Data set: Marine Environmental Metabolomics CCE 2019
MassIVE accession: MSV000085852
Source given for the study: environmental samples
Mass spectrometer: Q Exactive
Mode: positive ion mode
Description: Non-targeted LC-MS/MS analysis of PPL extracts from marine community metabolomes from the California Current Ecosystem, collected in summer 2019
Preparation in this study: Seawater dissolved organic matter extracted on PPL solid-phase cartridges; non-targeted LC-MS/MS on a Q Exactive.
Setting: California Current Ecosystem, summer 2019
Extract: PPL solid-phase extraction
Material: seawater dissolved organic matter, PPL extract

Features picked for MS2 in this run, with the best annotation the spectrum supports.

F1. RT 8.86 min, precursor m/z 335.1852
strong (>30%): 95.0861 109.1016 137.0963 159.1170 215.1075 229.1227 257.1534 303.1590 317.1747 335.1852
Composition C19H27O5+; not identified further.
Fragment ions: m/z 335.1852 C19H27O5+ (precursor) | m/z 317.1747 C19H25O4+ loss of H2O | m/z 303.1590 C18H23O4+ loss of CH4O | m/z 257.1534 C17H21O2+ loss of C2H6O3 | m/z 229.1227 C15H17O2+ | m/z 215.1075 C14H15O2+ | m/z 159.1170 C12H15+ | m/z 137.0963 C9H13O+ | m/z 109.1016 C8H13+ | m/z 95.0861 C7H11+

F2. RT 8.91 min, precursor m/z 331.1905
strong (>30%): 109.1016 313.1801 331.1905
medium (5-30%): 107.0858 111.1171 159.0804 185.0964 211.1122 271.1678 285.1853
Composition C20H27O4+; not identified further.
Fragment ions: m/z 331.1905 C20H27O4+ (precursor) | m/z 313.1801 C20H25O3+ loss of H2O | m/z 285.1853 C19H25O2+ loss of CH2O2 | m/z 211.1122 C15H15O+ | m/z 185.0964 C13H13O+ | m/z 159.0804 C11H11O+ | m/z 111.1171 C8H15+ | m/z 109.1016 C8H13+ | m/z 107.0858 C8H11+

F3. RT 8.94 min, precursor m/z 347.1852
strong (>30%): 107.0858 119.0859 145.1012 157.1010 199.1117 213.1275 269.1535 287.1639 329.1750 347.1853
Composition C20H27O5+; not identified further.
Fragment ions: m/z 347.1853 C20H27O5+ (precursor) | m/z 329.1750 C20H25O4+ loss of H2O | m/z 287.1639 C18H23O3+ loss of C2H4O2 | m/z 269.1535 C18H21O2+ loss of C2H6O3 | m/z 213.1275 C15H17O+ | m/z 199.1117 C14H15O+ | m/z 119.0859 C9H11+ | m/z 107.0858 C8H11+

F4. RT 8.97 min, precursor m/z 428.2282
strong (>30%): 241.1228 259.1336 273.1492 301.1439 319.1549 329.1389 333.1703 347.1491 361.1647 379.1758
Likely formula C21H30O8 ([M+NH4]+, ion C21H34NO8+).
Fragment ions: m/z 379.1758 C20H27O7+ loss of CH7NO | m/z 361.1647 C20H25O6+ loss of CH9NO2 | m/z 347.1491 C19H23O6+ loss of C2H11NO2 | m/z 333.1703 C19H25O5+ loss of C2H9NO3 | m/z 329.1389 C19H21O5+ loss of C2H13NO3 | m/z 319.1549 C18H23O5+ | m/z 301.1439 C18H21O4+

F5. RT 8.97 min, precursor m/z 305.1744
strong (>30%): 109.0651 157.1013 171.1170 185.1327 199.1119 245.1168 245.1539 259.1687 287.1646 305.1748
Composition C18H25O4+; not identified further.
Fragment ions: m/z 305.1748 C18H25O4+ (precursor) | m/z 287.1646 C18H23O3+ loss of H2O | m/z 245.1539 C16H21O2+ loss of C2H4O2 | m/z 245.1168 C15H17O3+ loss of C3H8O | m/z 199.1119 C14H15O+ | m/z 185.1327 C14H17+ | m/z 171.1170 C13H15+ | m/z 109.0651 C7H9O+

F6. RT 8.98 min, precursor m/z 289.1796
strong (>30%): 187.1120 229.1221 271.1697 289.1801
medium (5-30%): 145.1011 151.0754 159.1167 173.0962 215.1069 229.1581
Composition C18H25O3+; not identified further.
Fragment ions: m/z 289.1801 C18H25O3+ (precursor) | m/z 271.1697 C18H23O2+ loss of H2O | m/z 229.1221 C15H17O2+ loss of C3H8O | m/z 215.1069 C14H15O2+ loss of C4H10O | m/z 187.1120 C13H15O+ | m/z 159.1167 C12H15+ | m/z 151.0754 C9H11O2+

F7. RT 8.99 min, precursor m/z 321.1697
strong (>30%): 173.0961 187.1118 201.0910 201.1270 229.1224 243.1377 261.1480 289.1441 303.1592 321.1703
Likely formula C18H24O5 ([M+H]+, ion C18H25O5+).
Fragment ions: m/z 321.1703 C18H25O5+ (precursor) | m/z 303.1592 C18H23O4+ loss of H2O | m/z 289.1441 C17H21O4+ loss of CH4O | m/z 243.1377 C16H19O2+ loss of C2H6O3 | m/z 229.1224 C15H17O2+ loss of C3H8O3 | m/z 201.1270 C14H17O+ | m/z 201.0910 C13H13O2+ | m/z 187.1118 C13H15O+

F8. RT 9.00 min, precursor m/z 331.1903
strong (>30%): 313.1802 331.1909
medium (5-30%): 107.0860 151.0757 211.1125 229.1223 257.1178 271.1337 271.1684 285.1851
Composition C20H27O4+; not identified further.
Fragment ions: m/z 331.1909 C20H27O4+ (precursor) | m/z 313.1802 C20H25O3+ loss of H2O | m/z 285.1851 C19H25O2+ loss of CH2O2 | m/z 271.1337 C17H19O3+ loss of C3H8O | m/z 257.1178 C16H17O3+ loss of C4H10O | m/z 229.1223 C15H17O2+ | m/z 211.1125 C15H15O+ | m/z 151.0757 C9H11O2+ | m/z 107.0860 C8H11+

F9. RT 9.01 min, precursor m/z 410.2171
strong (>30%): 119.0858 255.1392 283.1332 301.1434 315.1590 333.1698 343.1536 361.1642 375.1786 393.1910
Likely formula C21H28O7 ([M+NH4]+, ion C21H32NO7+).
Fragment ions: m/z 393.1910 C21H29O7+ loss of NH3 | m/z 361.1642 C20H25O6+ loss of CH7NO | m/z 343.1536 C20H23O5+ loss of CH9NO2 | m/z 333.1698 C19H25O5+ loss of C2H7NO2 | m/z 315.1590 C19H23O4+ loss of C2H9NO3 | m/z 301.1434 C18H21O4+ | m/z 283.1332 C18H19O3+ | m/z 119.0858 C9H11+

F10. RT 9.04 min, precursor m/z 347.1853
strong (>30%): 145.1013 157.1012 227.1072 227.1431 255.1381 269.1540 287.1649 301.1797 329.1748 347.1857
Composition C20H27O5+; not identified further.
Fragment ions: m/z 347.1857 C20H27O5+ (precursor) | m/z 329.1748 C20H25O4+ loss of H2O | m/z 301.1797 C19H25O3+ loss of CH2O2 | m/z 287.1649 C18H23O3+ loss of C2H4O2 | m/z 269.1540 C18H21O2+ loss of C2H6O3 | m/z 255.1381 C17H19O2+ loss of C3H8O3 | m/z 227.1431 C16H19O+ | m/z 227.1072 C15H15O2+

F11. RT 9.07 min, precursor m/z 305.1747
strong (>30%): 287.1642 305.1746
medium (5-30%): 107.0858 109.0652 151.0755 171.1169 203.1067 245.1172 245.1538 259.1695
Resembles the [M+H]+ spectrum of parthenolide (C=C1C(=O)OC2C1CCC(C)=CCCC1(C)OC21, m/z 249.1485); the precursor differs by +C3H4O. Ion C18H25O4+, neutral C18H24O4. The scaffold is a hypothesis.
Fragment ions: m/z 305.1746 C18H25O4+ (precursor) | m/z 287.1642 C18H23O3+ loss of H2O | m/z 259.1695 C17H23O2+ loss of CH2O2 | m/z 245.1538 C16H21O2+ loss of C2H4O2 | m/z 245.1172 C15H17O3+ loss of C3H8O | m/z 203.1067 C13H15O2+ | m/z 171.1169 C13H15+ | m/z 151.0755 C9H11O2+ | m/z 109.0652 C7H9O+ | m/z 107.0858 C8H11+

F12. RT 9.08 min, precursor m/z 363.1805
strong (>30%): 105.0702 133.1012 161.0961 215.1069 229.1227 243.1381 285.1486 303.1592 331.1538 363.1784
Likely formula C20H26O6 ([M+H]+, ion C20H27O6+).
Fragment ions: m/z 363.1784 C20H27O6+ (precursor) | m/z 331.1538 C19H23O5+ loss of CH4O | m/z 303.1592 C18H23O4+ loss of C2H4O2 | m/z 285.1486 C18H21O3+ loss of C2H6O3 | m/z 243.1381 C16H19O2+ | m/z 229.1227 C15H17O2+ | m/z 215.1069 C14H15O2+ | m/z 161.0961 C11H13O+ | m/z 105.0702 C8H9+

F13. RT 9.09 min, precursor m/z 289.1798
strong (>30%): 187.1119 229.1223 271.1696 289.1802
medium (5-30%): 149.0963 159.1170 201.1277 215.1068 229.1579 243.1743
Composition C18H25O3+; not identified further.
Fragment ions: m/z 289.1802 C18H25O3+ (precursor) | m/z 271.1696 C18H23O2+ loss of H2O | m/z 243.1743 C17H23O+ loss of CH2O2 | m/z 229.1223 C15H17O2+ loss of C3H8O | m/z 215.1068 C14H15O2+ loss of C4H10O | m/z 201.1277 C14H17O+ loss of C4H8O2 | m/z 187.1119 C13H15O+ | m/z 159.1170 C12H15+ | m/z 149.0963 C10H13O+

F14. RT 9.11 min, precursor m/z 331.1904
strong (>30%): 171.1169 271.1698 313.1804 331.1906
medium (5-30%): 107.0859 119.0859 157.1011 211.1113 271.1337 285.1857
Composition C20H27O4+; not identified further.
Fragment ions: m/z 331.1906 C20H27O4+ (precursor) | m/z 313.1804 C20H25O3+ loss of H2O | m/z 285.1857 C19H25O2+ loss of CH2O2 | m/z 271.1698 C18H23O2+ loss of C2H4O2 | m/z 271.1337 C17H19O3+ loss of C3H8O | m/z 211.1113 C15H15O+ | m/z 171.1169 C13H15+ | m/z 119.0859 C9H11+ | m/z 107.0859 C8H11+

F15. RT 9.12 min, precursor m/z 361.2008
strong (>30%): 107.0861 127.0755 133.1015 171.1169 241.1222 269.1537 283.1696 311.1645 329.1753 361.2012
Composition C21H29O5+; not identified further.
Fragment ions: m/z 361.2012 C21H29O5+ (precursor) | m/z 329.1753 C20H25O4+ loss of CH4O | m/z 311.1645 C20H23O3+ loss of CH6O2 | m/z 283.1696 C19H23O2+ loss of C2H6O3 | m/z 269.1537 C18H21O2+ loss of C3H8O3 | m/z 241.1222 C16H17O2+ | m/z 171.1169 C13H15+ | m/z 127.0755 C7H11O2+ | m/z 107.0861 C8H11+

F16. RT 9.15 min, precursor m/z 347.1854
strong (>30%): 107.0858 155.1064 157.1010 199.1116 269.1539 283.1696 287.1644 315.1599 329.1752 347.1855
Composition C20H27O5+; not identified further.
Fragment ions: m/z 347.1855 C20H27O5+ (precursor) | m/z 329.1752 C20H25O4+ loss of H2O | m/z 315.1599 C19H23O4+ loss of CH4O | m/z 287.1644 C18H23O3+ loss of C2H4O2 | m/z 283.1696 C19H23O2+ loss of CH2O2 + H2O | m/z 269.1539 C18H21O2+ loss of C2H6O3 | m/z 199.1116 C14H15O+ | m/z 155.1064 C9H15O2+ | m/z 107.0858 C8H11+

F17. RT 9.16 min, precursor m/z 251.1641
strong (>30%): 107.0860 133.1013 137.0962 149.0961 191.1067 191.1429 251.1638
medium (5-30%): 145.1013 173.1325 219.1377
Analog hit: 3a-hydroxy-3,5a,9-trimethyl-3,4,5,6,7,9b-hexahydrobenzo[g][1]benzofuran-2,8-dione | CC1=C2C3OC(=O)C(C)C3(O)CCC2(C)CCC1=O | [M+H]+ | delta -13.9793 | +H2 -O. Ion C15H23O3+, neutral C15H22O3. The link is tentative.
Fragment ions: m/z 251.1638 C15H23O3+ (precursor) | m/z 219.1377 C14H19O2+ loss of CH4O | m/z 191.1429 C13H19O+ loss of C2H4O2 | m/z 191.1067 C12H15O2+ loss of C3H8O | m/z 173.1325 C13H17+ loss of C2H6O3 | m/z 149.0961 C10H13O+ | m/z 137.0962 C9H13O+ | m/z 107.0860 C8H11+

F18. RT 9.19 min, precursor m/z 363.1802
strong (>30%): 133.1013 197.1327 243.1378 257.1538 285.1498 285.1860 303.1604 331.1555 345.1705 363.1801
Composition C20H27O6+; not identified further.
Fragment ions: m/z 363.1801 C20H27O6+ (precursor) | m/z 345.1705 C20H25O5+ loss of H2O | m/z 331.1555 C19H23O5+ loss of CH4O | m/z 303.1604 C18H23O4+ loss of C2H4O2 | m/z 285.1860 C19H25O2+ loss of CH2O4 | m/z 285.1498 C18H21O3+ loss of C2H6O3 | m/z 257.1538 C17H21O2+ | m/z 243.1378 C16H19O2+ | m/z 197.1327 C15H17+

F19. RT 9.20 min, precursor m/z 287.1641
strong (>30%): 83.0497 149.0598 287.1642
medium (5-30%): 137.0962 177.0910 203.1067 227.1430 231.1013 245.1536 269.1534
Composition C18H23O3+; not identified further.
Fragment ions: m/z 287.1642 C18H23O3+ (precursor) | m/z 269.1534 C18H21O2+ loss of H2O | m/z 245.1536 C16H21O2+ loss of C2H2O | m/z 231.1013 C14H15O3+ loss of C4H8 | m/z 227.1430 C16H19O+ loss of C2H4O2 | m/z 203.1067 C13H15O2+ loss of C5H8O | m/z 177.0910 C11H13O2+ | m/z 149.0598 C9H9O2+ | m/z 137.0962 C9H13O+ | m/z 83.0497 C5H7O+

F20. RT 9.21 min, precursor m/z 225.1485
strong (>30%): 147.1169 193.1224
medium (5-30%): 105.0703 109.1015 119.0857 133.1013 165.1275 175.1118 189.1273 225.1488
Likely formula C13H20O3 ([M+H]+, ion C13H21O3+).
Fragment ions: m/z 225.1488 C13H21O3+ (precursor) | m/z 193.1224 C12H17O2+ loss of CH4O | m/z 189.1273 C13H17O+ loss of 2 H2O | m/z 175.1118 C12H15O+ loss of CH6O2 | m/z 165.1275 C11H17O+ loss of C2H4O2 | m/z 147.1169 C11H15+ loss of C2H6O3 | m/z 119.0857 C9H11+ | m/z 109.1015 C8H13+ | m/z 105.0703 C8H9+

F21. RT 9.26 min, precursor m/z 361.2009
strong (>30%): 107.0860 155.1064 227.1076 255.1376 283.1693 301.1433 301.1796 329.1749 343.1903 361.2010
Composition C21H29O5+; not identified further.
Fragment ions: m/z 361.2010 C21H29O5+ (precursor) | m/z 343.1903 C21H27O4+ loss of H2O | m/z 329.1749 C20H25O4+ loss of CH4O | m/z 301.1796 C19H25O3+ loss of C2H4O2 | m/z 301.1433 C18H21O4+ loss of C3H8O | m/z 283.1693 C19H23O2+ loss of C2H6O3 | m/z 255.1376 C17H19O2+ | m/z 227.1076 C15H15O2+ | m/z 155.1064 C9H15O2+ | m/z 107.0860 C8H11+

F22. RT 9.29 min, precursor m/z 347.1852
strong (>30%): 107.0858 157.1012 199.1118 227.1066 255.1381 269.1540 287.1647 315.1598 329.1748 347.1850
Composition C20H27O5+; not identified further.
Fragment ions: m/z 347.1850 C20H27O5+ (precursor) | m/z 329.1748 C20H25O4+ loss of H2O | m/z 315.1598 C19H23O4+ loss of CH4O | m/z 287.1647 C18H23O3+ loss of C2H4O2 | m/z 269.1540 C18H21O2+ loss of C2H6O3 | m/z 255.1381 C17H19O2+ loss of C3H8O3 | m/z 227.1066 C15H15O2+ | m/z 199.1118 C14H15O+ | m/z 107.0858 C8H11+

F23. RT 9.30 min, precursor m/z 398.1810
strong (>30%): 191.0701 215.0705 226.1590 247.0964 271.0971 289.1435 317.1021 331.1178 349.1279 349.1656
Composition C19H28NO8+; not identified further.
Fragment ions: m/z 349.1279 C18H21O7+ loss of CH7NO | m/z 331.1178 C18H19O6+ loss of CH9NO2 | m/z 317.1021 C17H17O6+ loss of C2H11NO2 | m/z 289.1435 C17H21O4+ | m/z 271.0971 C16H15O4+ | m/z 247.0964 C14H15O4+ | m/z 226.1590 C16H20N+ | m/z 215.0705 C13H11O3+ | m/z 191.0701 C11H11O3+

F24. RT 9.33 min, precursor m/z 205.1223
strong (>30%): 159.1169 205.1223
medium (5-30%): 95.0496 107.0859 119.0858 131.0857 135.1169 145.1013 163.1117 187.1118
Composition C13H17O2+; not identified further.
Fragment ions: m/z 205.1223 C13H17O2+ (precursor) | m/z 187.1118 C13H15O+ loss of H2O | m/z 163.1117 C11H15O+ loss of C2H2O | m/z 159.1169 C12H15+ loss of CH2O2 | m/z 135.1169 C10H15+ loss of C3H2O2 | m/z 131.0857 C10H11+ loss of C3H6O2 | m/z 119.0858 C9H11+ loss of C4H6O2 | m/z 107.0859 C8H11+ loss of C5H6O2 | m/z 95.0496 C6H7O+

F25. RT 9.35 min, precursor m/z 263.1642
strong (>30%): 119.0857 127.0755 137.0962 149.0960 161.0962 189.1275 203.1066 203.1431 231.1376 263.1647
Composition C16H23O3+; not identified further.
Fragment ions: m/z 263.1647 C16H23O3+ (precursor) | m/z 231.1376 C15H19O2+ loss of CH4O | m/z 203.1431 C14H19O+ loss of C2H4O2 | m/z 203.1066 C13H15O2+ loss of C3H8O | m/z 189.1275 C13H17O+ loss of C3H6O2 | m/z 161.0962 C11H13O+ | m/z 149.0960 C10H13O+ | m/z 137.0962 C9H13O+ | m/z 127.0755 C7H11O2+ | m/z 119.0857 C9H11+

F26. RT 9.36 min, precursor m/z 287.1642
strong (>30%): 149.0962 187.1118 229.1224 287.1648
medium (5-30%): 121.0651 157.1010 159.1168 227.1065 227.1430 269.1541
Composition C18H23O3+; not identified further.
Fragment ions: m/z 287.1648 C18H23O3+ (precursor) | m/z 269.1541 C18H21O2+ loss of H2O | m/z 229.1224 C15H17O2+ loss of C3H6O | m/z 227.1430 C16H19O+ loss of C2H4O2 | m/z 227.1065 C15H15O2+ loss of C3H8O | m/z 187.1118 C13H15O+ | m/z 159.1168 C12H15+ | m/z 149.0962 C10H13O+ | m/z 121.0651 C8H9O+

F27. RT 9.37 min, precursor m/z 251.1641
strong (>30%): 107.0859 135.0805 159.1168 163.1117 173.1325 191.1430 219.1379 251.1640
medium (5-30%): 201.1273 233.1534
Likely formula C15H22O3 ([M+H]+, ion C15H23O3+).
Fragment ions: m/z 251.1640 C15H23O3+ (precursor) | m/z 233.1534 C15H21O2+ loss of H2O | m/z 219.1379 C14H19O2+ loss of CH4O | m/z 201.1273 C14H17O+ loss of CH6O2 | m/z 191.1430 C13H19O+ loss of C2H4O2 | m/z 173.1325 C13H17+ loss of C2H6O3 | m/z 163.1117 C11H15O+ loss of C4H8O2 | m/z 159.1168 C12H15+ loss of C3H8O3 | m/z 135.0805 C9H11O+ | m/z 107.0859 C8H11+

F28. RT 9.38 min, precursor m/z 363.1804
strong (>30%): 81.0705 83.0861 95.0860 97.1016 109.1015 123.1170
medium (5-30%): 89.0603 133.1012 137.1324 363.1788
Composition C20H27O6+; not identified further.
Fragment ions: m/z 363.1788 C20H27O6+ (precursor) | m/z 137.1324 C10H17+ | m/z 123.1170 C9H15+ | m/z 109.1015 C8H13+ | m/z 97.1016 C7H13+ | m/z 95.0860 C7H11+ | m/z 89.0603 C4H9O2+ | m/z 83.0861 C6H11+ | m/z 81.0705 C6H9+

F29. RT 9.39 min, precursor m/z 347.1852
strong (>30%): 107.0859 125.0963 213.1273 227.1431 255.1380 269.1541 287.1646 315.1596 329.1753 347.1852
Composition C20H27O5+; not identified further.
Fragment ions: m/z 347.1852 C20H27O5+ (precursor) | m/z 329.1753 C20H25O4+ loss of H2O | m/z 315.1596 C19H23O4+ loss of CH4O | m/z 287.1646 C18H23O3+ loss of C2H4O2 | m/z 269.1541 C18H21O2+ loss of C2H6O3 | m/z 255.1380 C17H19O2+ loss of C3H8O3 | m/z 227.1431 C16H19O+ | m/z 213.1273 C15H17O+ | m/z 125.0963 C8H13O+ | m/z 107.0859 C8H11+

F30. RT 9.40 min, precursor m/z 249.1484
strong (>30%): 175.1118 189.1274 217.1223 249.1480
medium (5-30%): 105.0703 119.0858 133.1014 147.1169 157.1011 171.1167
Composition C15H21O3+; not identified further.
Fragment ions: m/z 249.1480 C15H21O3+ (precursor) | m/z 217.1223 C14H17O2+ loss of CH4O | m/z 189.1274 C13H17O+ loss of C2H4O2 | m/z 175.1118 C12H15O+ loss of C3H6O2 | m/z 171.1167 C13H15+ loss of C2H6O3 | m/z 147.1169 C11H15+ | m/z 119.0858 C9H11+ | m/z 105.0703 C8H9+
